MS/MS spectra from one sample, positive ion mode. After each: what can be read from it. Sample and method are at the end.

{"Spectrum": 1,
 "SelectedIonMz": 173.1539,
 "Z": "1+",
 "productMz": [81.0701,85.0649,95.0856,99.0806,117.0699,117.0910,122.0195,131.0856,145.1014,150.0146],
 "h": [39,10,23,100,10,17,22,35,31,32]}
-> Likely formula C10H20O2 ([M+H]+, ion C10H21O2+). Confidence 0.97. tR 6.9 min.
Peak assignments: 117.0910 C6H13O2+ (C4H8 lost) | 99.0806 C6H11O+ (C4H10O lost) | 95.0856 C7H11+ (C3H10O2 lost) | 85.0649 C5H9O+ (C5H12O lost) | 81.0701 C6H9+ (C4H12O2 lost)

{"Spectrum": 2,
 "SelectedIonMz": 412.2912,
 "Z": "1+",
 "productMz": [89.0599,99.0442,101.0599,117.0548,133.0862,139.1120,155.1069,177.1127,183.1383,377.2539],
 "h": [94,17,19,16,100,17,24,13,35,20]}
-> Likely formula C19H38O8 ([M+NH4]+, ion C19H42NO8+). Confidence 0.93. tR 7.2 min.
Peak assignments: 377.2539 C19H37O7+ (H2O + NH3 lost) | 183.1383 C11H19O2+ | 177.1127 C8H17O4+ | 155.1069 C9H15O2+ | 139.1120 C9H15O+ | 133.0862 C6H13O3+ | 117.0548 C5H9O3+ | 101.0599 C5H9O2+ | 99.0442 C5H7O2+ | 89.0599 C4H9O2+

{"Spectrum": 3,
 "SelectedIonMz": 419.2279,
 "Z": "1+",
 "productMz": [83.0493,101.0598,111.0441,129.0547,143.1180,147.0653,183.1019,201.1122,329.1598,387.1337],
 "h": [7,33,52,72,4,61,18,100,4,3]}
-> [M+H]+ of C20H34O9. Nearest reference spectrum (AA-BD)2 linear, C(CCCC(=O)OCCCCOC(=O)CCCCC(=O)O)C(=O)OCCCCO; the fit is partial, so an isomer is as likely. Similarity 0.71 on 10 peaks. tR 7.4 min.
Peak assignments: 329.1598 C16H25O7+ (C4H10O2 lost) | 201.1122 C10H17O4+ | 183.1019 C10H15O3+ | 147.0653 C6H11O4+ | 129.0547 C6H9O3+ | 111.0441 C6H7O2+ | 101.0598 C5H9O2+ | 83.0493 C5H7O+

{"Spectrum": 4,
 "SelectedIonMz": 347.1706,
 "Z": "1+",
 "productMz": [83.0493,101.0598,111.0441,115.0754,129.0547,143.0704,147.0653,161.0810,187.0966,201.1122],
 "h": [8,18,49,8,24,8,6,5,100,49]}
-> Likely formula C16H26O8 ([M+H]+, ion C16H27O8+). Confidence 0.96. tR 7.5 min.
Peak assignments: 201.1122 C10H17O4+ | 187.0966 C9H15O4+ | 161.0810 C7H13O4+ | 147.0653 C6H11O4+ | 143.0704 C7H11O3+ | 129.0547 C6H9O3+ | 115.0754 C6H11O2+ | 111.0441 C6H7O2+ | 101.0598 C5H9O2+ | 83.0493 C5H7O+

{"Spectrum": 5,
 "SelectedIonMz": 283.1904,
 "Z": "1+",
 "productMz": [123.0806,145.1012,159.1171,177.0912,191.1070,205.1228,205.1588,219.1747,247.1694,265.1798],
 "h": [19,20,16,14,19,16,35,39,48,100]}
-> Likely formula C16H26O4 ([M+H]+, ion C16H27O4+). Confidence 0.96. tR 7.7 min.
Peak assignments: 265.1798 C16H25O3+ (H2O lost) | 247.1694 C16H23O2+ (2 H2O lost) | 219.1747 C15H23O+ (CH2O2 + H2O lost) | 205.1588 C14H21O+ (C2H6O3 lost) | 205.1228 C13H17O2+ (C3H10O2 lost) | 145.1012 C11H13+ | 123.0806 C8H11O+

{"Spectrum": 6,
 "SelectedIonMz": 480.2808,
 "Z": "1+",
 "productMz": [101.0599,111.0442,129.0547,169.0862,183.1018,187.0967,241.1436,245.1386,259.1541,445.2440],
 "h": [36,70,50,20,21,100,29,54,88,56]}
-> Likely formula C22H38O10 ([M+NH4]+, ion C22H42NO10+). Confidence 1.00. tR 7.7 min.
Peak assignments: 445.2440 C22H37O9+ (H2O + NH3 lost) | 259.1541 C13H23O5+ | 245.1386 C12H21O5+ | 241.1436 C13H21O4+ | 187.0967 C9H15O4+ | 183.1018 C10H15O3+ | 169.0862 C9H13O3+ | 129.0547 C6H9O3+ | 111.0442 C6H7O2+ | 101.0599 C5H9O2+

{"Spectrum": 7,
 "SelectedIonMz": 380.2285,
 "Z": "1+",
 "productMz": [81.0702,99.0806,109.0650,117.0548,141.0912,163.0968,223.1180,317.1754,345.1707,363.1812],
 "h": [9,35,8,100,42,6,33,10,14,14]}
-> Likely formula C17H30O8 ([M+NH4]+, ion C17H34NO8+). Confidence 0.97. tR 7.7 min.
Peak assignments: 223.1180 C9H19O6+ | 163.0968 C7H15O4+ | 141.0912 C8H13O2+ | 117.0548 C5H9O3+ | 109.0650 C7H9O+ | 99.0806 C6H11O+ | 81.0702 C6H9+

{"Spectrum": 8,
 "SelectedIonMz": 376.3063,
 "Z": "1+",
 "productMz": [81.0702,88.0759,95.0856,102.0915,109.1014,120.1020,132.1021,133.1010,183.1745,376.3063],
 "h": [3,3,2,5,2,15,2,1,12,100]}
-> Ion formula C20H42NO5+; adduct and structure open. Confidence 0.94. tR 7.7 min.
Peak assignments: 376.3063 C20H42NO5+ (precursor) | 183.1745 C12H23O+ | 133.1010 C10H13+ | 132.1021 C6H14NO2+ | 120.1020 C5H14NO2+ | 109.1014 C8H13+ | 102.0915 C5H12NO+ | 95.0856 C7H11+ | 88.0759 C4H10NO+ | 81.0702 C6H9+

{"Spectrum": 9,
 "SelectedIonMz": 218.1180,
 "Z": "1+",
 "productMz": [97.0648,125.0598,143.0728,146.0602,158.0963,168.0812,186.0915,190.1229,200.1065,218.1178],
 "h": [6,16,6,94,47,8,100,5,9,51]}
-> Ion formula C13H16NO2+; adduct and structure open. Confidence 1.00. tR 7.7 min.
Peak assignments: 218.1178 C13H16NO2+ (precursor) | 200.1065 C13H14NO+ (H2O lost) | 190.1229 C12H16NO+ (CO lost) | 186.0915 C12H12NO+ (CH4O lost) | 168.0812 C12H10N+ (CH6O2 lost) | 158.0963 C11H12N+ (C2H4O2 lost) | 146.0602 C9H8NO+ (C4H8O lost) | 125.0598 C7H9O2+ (C6H7N lost) | 97.0648 C6H9O+

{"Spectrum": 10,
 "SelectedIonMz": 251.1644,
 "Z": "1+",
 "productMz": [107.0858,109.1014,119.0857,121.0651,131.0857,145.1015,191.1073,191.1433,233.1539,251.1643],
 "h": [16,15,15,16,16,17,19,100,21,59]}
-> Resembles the [M+H-H2O]+ spectrum of Walleminone (C=C1CC(O)C(O)C(C)C(=O)CC2C1CC2(C)C, m/z 235.1693); the precursor differs by +O. (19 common, 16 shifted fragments) That gives C15H23O3+. The formula is firmer than the structure. tR 7.7 min.
Peak assignments: 251.1643 C15H23O3+ (precursor) | 233.1539 C15H21O2+ (H2O lost) | 191.1433 C13H19O+ (C2H4O2 lost) | 191.1073 C12H15O2+ (C3H8O lost) | 145.1015 C11H13+ | 131.0857 C10H11+ | 121.0651 C8H9O+ | 119.0857 C9H11+ | 109.1014 C8H13+ | 107.0858 C8H11+

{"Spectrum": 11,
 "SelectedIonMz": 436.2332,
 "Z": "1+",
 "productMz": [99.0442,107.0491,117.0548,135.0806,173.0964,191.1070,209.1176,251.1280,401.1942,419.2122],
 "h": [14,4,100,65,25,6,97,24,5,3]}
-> Likely formula C23H30O7 ([M+NH4]+, ion C23H34NO7+). Likely class: Benzene and substituted derivatives. Confidence 0.97. tR 7.9 min.
Possible structures for C23H30O7 [M+NH4]+ (probability): CC(=O)OCC(O)COc1ccc(C(C)(C)c2ccc(OCC(O)CO)cc2)cc1 (in silico) 0.20 | CC(=O)OC(CO)COc1ccc(C(C)(C)c2ccc(OCC(O)CO)cc2)cc1 (in silico) 0.04 | something else 0.76
Peak assignments: 251.1280 C14H19O4+ | 209.1176 C12H17O3+ | 191.1070 C12H15O2+ | 173.0964 C12H13O+ | 135.0806 C9H11O+ | 117.0548 C5H9O3+ | 107.0491 C7H7O+ | 99.0442 C5H7O2+

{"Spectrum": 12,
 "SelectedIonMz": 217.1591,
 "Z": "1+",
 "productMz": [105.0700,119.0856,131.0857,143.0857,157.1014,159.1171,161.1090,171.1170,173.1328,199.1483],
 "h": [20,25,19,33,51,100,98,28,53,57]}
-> Ion formula C15H21O+; adduct and structure open. Confidence 1.00. tR 8.0 min.
Peak assignments: 199.1483 C15H19+ (H2O lost) | 173.1328 C13H17+ (C2H4O lost) | 171.1170 C13H15+ (C2H6O lost) | 159.1171 C12H15+ (C3H6O lost) | 157.1014 C12H13+ (C3H8O lost) | 143.0857 C11H11+ (C4H10O lost) | 131.0857 C10H11+ (C5H10O lost) | 119.0856 C9H11+ (C6H10O lost) | 105.0700 C8H9+

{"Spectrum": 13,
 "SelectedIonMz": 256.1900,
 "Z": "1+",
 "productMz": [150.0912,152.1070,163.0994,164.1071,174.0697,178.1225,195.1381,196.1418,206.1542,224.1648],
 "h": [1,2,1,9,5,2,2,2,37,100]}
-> Likely formula C14H25NO3 ([M+H]+, ion C14H26NO3+). Confidence 0.96. tR 8.0 min.
Peak assignments: 224.1648 C13H22NO2+ (CH4O lost) | 206.1542 C13H20NO+ (CH6O2 lost)

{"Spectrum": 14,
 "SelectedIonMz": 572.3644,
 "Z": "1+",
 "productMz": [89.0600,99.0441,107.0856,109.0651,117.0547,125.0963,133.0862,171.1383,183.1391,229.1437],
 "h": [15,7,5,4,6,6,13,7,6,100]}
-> Likely formula C26H50O12 ([M+NH4]+, ion C26H54NO12+). Confidence 0.94. tR 8.0 min.
Possible structures for C26H50O12 [M+NH4]+ (probability): O=C(CCCCCCCCC(=O)OCCOCCOCCOCCO)OCCOCCOCCOCCO 0.10 | O=C(O)CCCCCCCCC(=O)OCCOCCOCCOCCOCCOCCOCCOCCO (in silico) 0.08 | COC(=O)CCCCCCCC(=O)OCCOCCOCCOCCOCCOCCOCCOCCO (in silico) 0.06 | something else 0.76
Peak assignments: 229.1437 C12H21O4+ | 183.1391 C11H19O2+ | 171.1383 C10H19O2+ | 133.0862 C6H13O3+ | 125.0963 C8H13O+ | 117.0547 C5H9O3+ | 109.0651 C7H9O+ | 107.0856 C8H11+ | 99.0441 C5H7O2+ | 89.0600 C4H9O2+

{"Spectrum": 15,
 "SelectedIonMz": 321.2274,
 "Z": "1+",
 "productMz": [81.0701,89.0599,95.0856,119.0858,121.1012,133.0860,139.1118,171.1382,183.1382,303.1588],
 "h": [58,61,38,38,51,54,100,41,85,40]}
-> Likely formula C16H32O6 ([M+H]+, ion C16H33O6+). Confidence 0.96. tR 8.2 min.
Peak assignments: 171.1382 C10H19O2+ | 139.1118 C9H15O+ | 133.0860 C6H13O3+ | 121.1012 C9H13+ | 119.0858 C9H11+ | 95.0856 C7H11+ | 89.0599 C4H9O2+ | 81.0701 C6H9+

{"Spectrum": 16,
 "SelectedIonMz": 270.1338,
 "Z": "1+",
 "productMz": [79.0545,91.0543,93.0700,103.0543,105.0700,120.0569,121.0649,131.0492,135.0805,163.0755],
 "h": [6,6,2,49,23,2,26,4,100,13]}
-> Ion formula C13H20NO5+; adduct and structure open. Confidence 1.00. tR 8.3 min.
Peak assignments: 163.0755 C10H11O2+ | 135.0805 C9H11O+ | 121.0649 C8H9O+ | 105.0700 C8H9+ | 103.0543 C8H7+ | 91.0543 C7H7+ | 79.0545 C6H7+

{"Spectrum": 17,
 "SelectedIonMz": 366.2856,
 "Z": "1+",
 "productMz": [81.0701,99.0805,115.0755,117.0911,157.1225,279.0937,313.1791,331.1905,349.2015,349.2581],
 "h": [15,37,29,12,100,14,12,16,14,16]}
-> Likely formula C18H36O6 ([M+NH4]+, ion C18H40NO6+). Confidence 0.96. tR 8.4 min.
Peak assignments: 349.2581 C18H37O6+ (NH3 lost) | 157.1225 C9H17O2+ | 117.0911 C6H13O2+ | 115.0755 C6H11O2+ | 99.0805 C6H11O+ | 81.0701 C6H9+

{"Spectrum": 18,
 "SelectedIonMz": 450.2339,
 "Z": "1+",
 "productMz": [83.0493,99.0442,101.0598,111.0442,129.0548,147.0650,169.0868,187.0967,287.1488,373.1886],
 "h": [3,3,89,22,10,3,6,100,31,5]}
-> Likely formula C20H32O10 ([M+NH4]+, ion C20H36NO10+). Confidence 0.91. tR 8.4 min.
Peak assignments: 287.1488 C14H23O6+ | 187.0967 C9H15O4+ | 169.0868 C9H13O3+ | 129.0548 C6H9O3+ | 111.0442 C6H7O2+ | 101.0598 C5H9O2+

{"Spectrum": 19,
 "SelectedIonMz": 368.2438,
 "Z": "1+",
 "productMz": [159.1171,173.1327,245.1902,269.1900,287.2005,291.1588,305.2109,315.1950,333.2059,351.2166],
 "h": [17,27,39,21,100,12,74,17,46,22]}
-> Likely formula C20H30O5 ([M+NH4]+, ion C20H34NO5+). Confidence 0.98. tR 8.6 min.
Peak assignments: 351.2166 C20H31O5+ (NH3 lost) | 333.2059 C20H29O4+ (H2O + NH3 lost) | 315.1950 C20H27O3+ (2 H2O + NH3 lost) | 305.2109 C19H29O3+ (CH5NO2 lost) | 291.1588 C17H23O4+ (C3H11NO lost) | 287.2005 C19H27O2+ (CH7NO3 lost) | 269.1900 C19H25O+ (CH9NO4 lost) | 245.1902 C17H25O+ | 173.1327 C13H17+ | 159.1171 C12H15+

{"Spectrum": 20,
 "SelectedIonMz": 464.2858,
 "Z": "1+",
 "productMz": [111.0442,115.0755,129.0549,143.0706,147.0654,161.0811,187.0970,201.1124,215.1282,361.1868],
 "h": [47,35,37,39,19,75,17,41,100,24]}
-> Likely formula C22H38O9 ([M+NH4]+, ion C22H42NO9+). Confidence 0.95. tR 8.7 min.
Peak assignments: 361.1868 C17H29O8+ | 215.1282 C11H19O4+ | 201.1124 C10H17O4+ | 187.0970 C9H15O4+ | 161.0811 C7H13O4+ | 147.0654 C6H11O4+ | 143.0706 C7H11O3+ | 129.0549 C6H9O3+ | 115.0755 C6H11O2+ | 111.0442 C6H7O2+

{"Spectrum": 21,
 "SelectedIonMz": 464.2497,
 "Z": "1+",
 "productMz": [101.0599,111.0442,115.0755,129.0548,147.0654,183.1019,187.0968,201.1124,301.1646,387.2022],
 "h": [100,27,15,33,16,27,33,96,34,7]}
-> Likely formula C21H34O10 ([M+NH4]+, ion C21H38NO10+). Likely class: Carboxylic acids and derivatives. Confidence 0.95. tR 8.8 min.
Peak assignments: 387.2022 C19H31O8+ (C2H7NO2 lost) | 301.1646 C15H25O6+ | 201.1124 C10H17O4+ | 187.0968 C9H15O4+ | 183.1019 C10H15O3+ | 147.0654 C6H11O4+ | 129.0548 C6H9O3+ | 115.0755 C6H11O2+ | 111.0442 C6H7O2+ | 101.0599 C5H9O2+

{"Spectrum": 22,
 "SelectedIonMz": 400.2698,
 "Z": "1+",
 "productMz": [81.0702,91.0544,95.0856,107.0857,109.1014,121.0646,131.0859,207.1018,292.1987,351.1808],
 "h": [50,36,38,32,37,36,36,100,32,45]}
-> Likely formula C21H34O6 ([M+NH4]+, ion C21H38NO6+). Confidence 0.96. tR 8.8 min.
Peak assignments: 207.1018 C12H15O3+ | 131.0859 C10H11+ | 121.0646 C8H9O+ | 109.1014 C8H13+ | 107.0857 C8H11+ | 95.0856 C7H11+ | 91.0544 C7H7+ | 81.0702 C6H9+

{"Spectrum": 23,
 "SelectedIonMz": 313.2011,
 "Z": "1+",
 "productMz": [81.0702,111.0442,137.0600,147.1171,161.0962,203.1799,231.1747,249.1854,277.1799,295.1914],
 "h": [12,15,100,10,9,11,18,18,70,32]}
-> Ion formula C17H29O5+; adduct and structure open. Confidence 0.99. tR 8.9 min.
Peak assignments: 295.1914 C17H27O4+ (H2O lost) | 277.1799 C17H25O3+ (2 H2O lost) | 249.1854 C16H25O2+ (CH2O2 + H2O lost) | 231.1747 C16H23O+ (CH6O4 lost) | 203.1799 C15H23+ | 161.0962 C11H13O+ | 147.1171 C11H15+ | 137.0600 C8H9O2+ | 111.0442 C6H7O2+ | 81.0702 C6H9+

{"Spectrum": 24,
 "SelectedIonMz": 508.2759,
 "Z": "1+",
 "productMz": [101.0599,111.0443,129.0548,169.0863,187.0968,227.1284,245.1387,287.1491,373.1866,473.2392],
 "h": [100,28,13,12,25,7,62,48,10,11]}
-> Likely formula C23H38O11 ([M+NH4]+, ion C23H42NO11+). Confidence 0.88. tR 8.9 min.
Peak assignments: 473.2392 C23H37O10+ (H2O + NH3 lost) | 373.1866 C18H29O8+ | 287.1491 C14H23O6+ | 245.1387 C12H21O5+ | 227.1284 C12H19O4+ | 187.0968 C9H15O4+ | 169.0863 C9H13O3+ | 129.0548 C6H9O3+ | 111.0443 C6H7O2+ | 101.0599 C5H9O2+

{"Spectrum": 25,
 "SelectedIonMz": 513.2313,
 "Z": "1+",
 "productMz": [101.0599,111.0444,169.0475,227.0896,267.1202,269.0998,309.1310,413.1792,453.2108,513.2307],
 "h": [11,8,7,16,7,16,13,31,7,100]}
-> Likely formula C23H38O11 ([M+Na]+, ion C23H38NaO11+). Confidence 0.97. tR 8.9 min.
Peak assignments: 513.2307 C23H38NaO11+ (precursor) | 453.2108 C21H34NaO9+ (C2H4O2 lost) | 413.1792 C18H30NaO9+ | 309.1310 C14H22NaO6+ | 269.0998 C11H18NaO6+ | 267.1202 C12H20NaO5+ | 227.0896 C9H16NaO5+ | 169.0475 C6H10NaO4+ | 111.0444 C6H7O2+ | 101.0599 C5H9O2+

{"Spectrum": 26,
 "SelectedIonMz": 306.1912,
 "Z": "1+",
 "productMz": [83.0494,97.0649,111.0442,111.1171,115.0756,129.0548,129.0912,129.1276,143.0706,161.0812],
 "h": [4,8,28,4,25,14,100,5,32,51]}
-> Likely formula C14H24O6 ([M+NH4]+, ion C14H28NO6+). Confidence 0.99. tR 9.0 min.
Possible structures for C14H24O6 [M+NH4]+ (probability): 6-O-(6-methoxy-6-oxohexyl) 1-O-methyl hexanedioate, COC(=O)CCCCCOC(=O)CCCCC(=O)OC 0.12 | something else 0.88
Peak assignments: 161.0812 C7H13O4+ | 143.0706 C7H11O3+ | 129.1276 C8H17O+ | 129.0912 C7H13O2+ | 129.0548 C6H9O3+ | 115.0756 C6H11O2+ | 111.1171 C8H15+ | 111.0442 C6H7O2+ | 97.0649 C6H9O+ | 83.0494 C5H7O+

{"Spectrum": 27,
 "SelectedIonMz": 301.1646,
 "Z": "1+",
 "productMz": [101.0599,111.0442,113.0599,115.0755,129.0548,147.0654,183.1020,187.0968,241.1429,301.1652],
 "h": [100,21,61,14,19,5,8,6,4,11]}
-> Tentative composition C15H25O6+. Confidence 0.53. tR 9.1 min.
Peak assignments: 301.1652 C15H25O6+ (precursor) | 187.0968 C9H15O4+ | 183.1020 C10H15O3+ | 147.0654 C6H11O4+ | 129.0548 C6H9O3+ | 115.0755 C6H11O2+ | 113.0599 C6H9O2+ | 111.0442 C6H7O2+ | 101.0599 C5H9O2+

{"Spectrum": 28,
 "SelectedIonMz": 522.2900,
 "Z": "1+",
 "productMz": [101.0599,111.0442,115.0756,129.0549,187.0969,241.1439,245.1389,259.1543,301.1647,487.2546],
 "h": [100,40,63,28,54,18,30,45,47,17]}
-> Likely formula C24H40O11 ([M+NH4]+, ion C24H44NO11+). Confidence 0.91. tR 9.3 min.
Peak assignments: 487.2546 C24H39O10+ (H2O + NH3 lost) | 301.1647 C15H25O6+ | 259.1543 C13H23O5+ | 245.1389 C12H21O5+ | 241.1439 C13H21O4+ | 187.0969 C9H15O4+ | 129.0549 C6H9O3+ | 115.0756 C6H11O2+ | 111.0442 C6H7O2+ | 101.0599 C5H9O2+

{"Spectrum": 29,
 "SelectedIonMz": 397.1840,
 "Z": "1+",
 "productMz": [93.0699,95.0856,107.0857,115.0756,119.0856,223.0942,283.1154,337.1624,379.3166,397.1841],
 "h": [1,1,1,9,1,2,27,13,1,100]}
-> Likely formula C18H30O8 ([M+Na]+, ion C18H30NaO8+). Confidence 0.98. tR 9.5 min.
Peak assignments: 397.1841 C18H30NaO8+ (precursor) | 337.1624 C16H26NaO6+ (C2H4O2 lost) | 283.1154 C12H20NaO6+ | 223.0942 C10H16NaO4+ | 119.0856 C9H11+ | 115.0756 C6H11O2+ | 107.0857 C8H11+ | 95.0856 C7H11+ | 93.0699 C7H9+

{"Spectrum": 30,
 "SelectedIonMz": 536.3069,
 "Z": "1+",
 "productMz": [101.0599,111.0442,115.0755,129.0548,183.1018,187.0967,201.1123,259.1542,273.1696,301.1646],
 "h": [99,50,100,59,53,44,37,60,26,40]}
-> Likely formula C25H42O11 ([M+NH4]+, ion C25H46NO11+). Confidence 0.99. tR 9.5 min.
Peak assignments: 301.1646 C15H25O6+ | 273.1696 C14H25O5+ | 259.1542 C13H23O5+ | 201.1123 C10H17O4+ | 187.0967 C9H15O4+ | 183.1018 C10H15O3+ | 129.0548 C6H9O3+ | 115.0755 C6H11O2+ | 111.0442 C6H7O2+ | 101.0599 C5H9O2+

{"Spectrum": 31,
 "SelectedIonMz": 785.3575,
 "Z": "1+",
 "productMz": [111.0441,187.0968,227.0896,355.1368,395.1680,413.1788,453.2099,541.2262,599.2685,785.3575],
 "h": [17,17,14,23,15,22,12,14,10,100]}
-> Likely formula C36H58O17 ([M+Na]+, ion C36H58NaO17+). Confidence 0.91. tR 9.6 min.
Peak assignments: 785.3575 C36H58NaO17+ (precursor) | 541.2262 C24H38NaO12+ | 453.2099 C21H34NaO9+ | 413.1788 C18H30NaO9+ | 395.1680 C18H28NaO8+ | 355.1368 C15H24NaO8+ | 227.0896 C9H16NaO5+ | 187.0968 C9H15O4+ | 111.0441 C6H7O2+

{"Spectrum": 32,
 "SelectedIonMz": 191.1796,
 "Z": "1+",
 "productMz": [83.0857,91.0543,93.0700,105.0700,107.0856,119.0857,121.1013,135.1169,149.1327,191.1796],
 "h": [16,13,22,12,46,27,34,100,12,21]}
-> Ion formula C14H23+; adduct and structure open. Possibly formed in the source. Confidence 1.00. tR 9.7 min.
Peak assignments: 191.1796 C14H23+ (precursor) | 149.1327 C11H17+ (C3H6 lost) | 135.1169 C10H15+ (C4H8 lost) | 121.1013 C9H13+ (C5H10 lost) | 119.0857 C9H11+ (C5H12 lost) | 107.0856 C8H11+ (C6H12 lost) | 105.0700 C8H9+ (C6H14 lost) | 93.0700 C7H9+ (C7H14 lost) | 91.0543 C7H7+ | 83.0857 C6H11+

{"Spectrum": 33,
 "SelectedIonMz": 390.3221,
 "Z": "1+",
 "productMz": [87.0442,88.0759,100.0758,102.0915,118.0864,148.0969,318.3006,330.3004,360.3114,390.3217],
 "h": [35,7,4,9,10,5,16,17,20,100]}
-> Ion formula C21H44NO5+; adduct and structure open. Confidence 0.98. tR 9.7 min.
Peak assignments: 390.3217 C21H44NO5+ (precursor) | 360.3114 C20H42NO4+ (CH2O lost) | 330.3004 C19H40NO3+ (C2H4O2 lost) | 318.3006 C18H40NO3+ (C3H4O2 lost) | 148.0969 C6H14NO3+ | 118.0864 C5H12NO2+ | 102.0915 C5H12NO+ | 100.0758 C5H10NO+ | 88.0759 C4H10NO+ | 87.0442 C4H7O2+

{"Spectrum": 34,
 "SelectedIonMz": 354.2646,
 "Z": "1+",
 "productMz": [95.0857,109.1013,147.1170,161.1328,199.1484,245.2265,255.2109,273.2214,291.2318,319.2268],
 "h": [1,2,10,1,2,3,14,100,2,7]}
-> Ion formula C20H36NO4+; adduct and structure open. Likely class: Prenol lipids. Confidence 1.00. tR 9.8 min.
Peak assignments: 319.2268 C20H31O3+ (H2O + NH3 lost) | 273.2214 C19H29O+ (CH7NO3 lost) | 255.2109 C19H27+ (CH9NO4 lost) | 147.1170 C11H15+

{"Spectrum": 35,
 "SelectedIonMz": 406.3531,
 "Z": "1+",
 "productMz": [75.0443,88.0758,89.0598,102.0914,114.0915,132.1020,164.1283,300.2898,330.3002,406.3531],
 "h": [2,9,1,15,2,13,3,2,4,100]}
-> Ion formula C22H48NO5+; adduct and structure open. Confidence 0.99. tR 9.8 min.
Peak assignments: 406.3531 C22H48NO5+ (precursor) | 330.3002 C19H40NO3+ (C3H8O2 lost) | 300.2898 C18H38NO2+ | 164.1283 C7H18NO3+ | 132.1020 C6H14NO2+ | 114.0915 C6H12NO+ | 102.0914 C5H12NO+ | 88.0758 C4H10NO+ | 75.0443 C3H7O2+

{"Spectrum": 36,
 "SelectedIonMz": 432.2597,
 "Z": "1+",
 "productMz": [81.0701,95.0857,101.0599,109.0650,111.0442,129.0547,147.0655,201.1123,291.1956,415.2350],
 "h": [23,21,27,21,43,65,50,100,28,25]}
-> Tentative composition C21H38NO8+. Confidence 0.69. tR 9.9 min.
Peak assignments: 291.1956 C18H27O3+ | 201.1123 C10H17O4+ | 147.0655 C6H11O4+ | 129.0547 C6H9O3+ | 111.0442 C6H7O2+ | 109.0650 C7H9O+ | 101.0599 C5H9O2+ | 95.0857 C7H11+ | 81.0701 C6H9+

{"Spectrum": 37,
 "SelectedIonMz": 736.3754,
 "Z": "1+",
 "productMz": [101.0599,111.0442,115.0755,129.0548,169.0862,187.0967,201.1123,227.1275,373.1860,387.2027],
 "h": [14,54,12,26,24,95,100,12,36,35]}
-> Likely formula C34H54O16 ([M+NH4]+, ion C34H58NO16+). Likely class: Carboxylic acids and derivatives. Confidence 0.93. tR 9.9 min.
Peak assignments: 387.2027 C19H31O8+ | 373.1860 C18H29O8+ | 227.1275 C12H19O4+ | 201.1123 C10H17O4+ | 187.0967 C9H15O4+ | 169.0862 C9H13O3+ | 129.0548 C6H9O3+ | 115.0755 C6H11O2+ | 111.0442 C6H7O2+ | 101.0599 C5H9O2+

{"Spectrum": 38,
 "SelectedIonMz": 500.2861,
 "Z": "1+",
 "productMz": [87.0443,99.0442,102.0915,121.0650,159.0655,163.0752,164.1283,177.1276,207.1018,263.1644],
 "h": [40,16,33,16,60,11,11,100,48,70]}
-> Ion formula C25H42NO9+; adduct and structure open. Confidence 0.95. tR 9.9 min.
Peak assignments: 263.1644 C16H23O3+ | 207.1018 C12H15O3+ | 177.1276 C12H17O+ | 164.1283 C7H18NO3+ | 163.0752 C10H11O2+ | 159.0655 C7H11O4+ | 121.0650 C8H9O+ | 99.0442 C5H7O2+ | 87.0443 C4H7O2+

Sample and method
Source given for the study: environmental samples
Acquired on: Q Exactive
Extract: solid-phase extraction (PPL)
Material: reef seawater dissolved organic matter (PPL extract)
Setting: coral reef, Moorea
Title: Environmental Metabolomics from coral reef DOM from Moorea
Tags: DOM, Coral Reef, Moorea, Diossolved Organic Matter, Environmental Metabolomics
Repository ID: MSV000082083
